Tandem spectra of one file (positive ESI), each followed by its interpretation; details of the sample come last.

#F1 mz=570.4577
dominant (over 70%) | 133.085 [C6H13O3+],371.227 [C16H35O9+]
major (30 to 70%) | 89.059 [C4H9O2+],177.112 [C8H17O4+]
minor (10 to 30%) | 283.171,372.231
trace (up to 10%) | 134.089,221.138 [C10H21O5+],390.850,570.450 [C29H64NO9+ (precursor)]
Interpretation: C29H64NO9+; most likely C29H60O9 as [M+NH4]+. No structure assigned. Retention 454 s.
Structure candidates for C29H60O9 [M+NH4]+, most likely first: CCCCCCCCCCCC(C)OCCOCCOCCOCCOCCOCCOCCOCCO: 0.26; CCCCCCCCCCCCCOCCOCCOCCOCCOCCOCCOCCOCCO: 0.14; CCCCCCCCCCC(CC)OCCOCCOCCOCCOCCOCCOCCOCCO (in silico): 0.04; CCCCCCC(CCCCCC)OCCOCCOCCOCCOCCOCCOCCOCCO (in silico): 0.03; other: 0.53

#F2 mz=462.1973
dominant (over 70%) | 209.117 [C12H17O3+]
major (30 to 70%) | 251.128 [C14H19O4+]
minor (10 to 30%) | 210.120
trace (up to 10%) | 252.131
Interpretation: C20H32NO11+; most likely C20H28O11 as [M+NH4]+. No structure assigned. Retention 285 s.

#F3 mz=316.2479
dominant (over 70%) | 85.029 [C4H5O2+]
major (30 to 70%) | 149.059 [C9H9O2+]
minor (10 to 30%) | 98.978,99.044 [C5H7O2+],105.034 [C7H5O+],144.103,316.247 [C17H34NO4+ (precursor)]
trace (up to 10%) | 77.005,116.997,141.071 [C11H9+],158.928,161.133 [C12H17+],169.065,173.150,190.986,208.995,257.175 [C14H25O4+ (C3H9N lost)],257.224
Interpretation: Level 3: CAR 10:0 | C17H33NO4 | [M+H]+. Branching and the place of the chain on the backbone are not determined. Retention 286 s.

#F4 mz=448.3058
dominant (over 70%) | 309.258 [C23H33+]
major (30 to 70%) | 145.101 [C11H13+],355.263 [C24H35O2+ (C2H7NO3 lost)]
minor (10 to 30%) | 147.117 [C11H15+],149.132 [C11H17+],199.149 [C15H19+],201.163 [C15H21+],213.163 [C16H21+],215.177,310.261,319.240 [C24H31+],337.253 [C24H33O+],338.257,356.267,448.307 [C26H42NO5+ (precursor)]
trace (up to 10%) | 159.117 [C12H15+],227.179 [C17H23+],245.153 [C16H21O2+]
Interpretation: The ion is C26H42NO5+. Retention 304 s.

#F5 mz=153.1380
dominant (over 70%) | 153.138 [C9H17N2+ (precursor)]
minor (10 to 30%) | 125.107 [C7H13N2+ (C2H4 lost)]
trace (up to 10%) | 96.081 [C6H10N+ (C3H7N lost)],111.091 [C6H11N2+ (C3H6 lost)],112.098
Interpretation: The ion is C9H17N2+. Retention 728 s.

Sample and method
Organism or sample type: Homo sapiens
Mass spectrometer: impact
Clinical group: type 1 diabetes
Method: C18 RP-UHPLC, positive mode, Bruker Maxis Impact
Material: Urine
Project: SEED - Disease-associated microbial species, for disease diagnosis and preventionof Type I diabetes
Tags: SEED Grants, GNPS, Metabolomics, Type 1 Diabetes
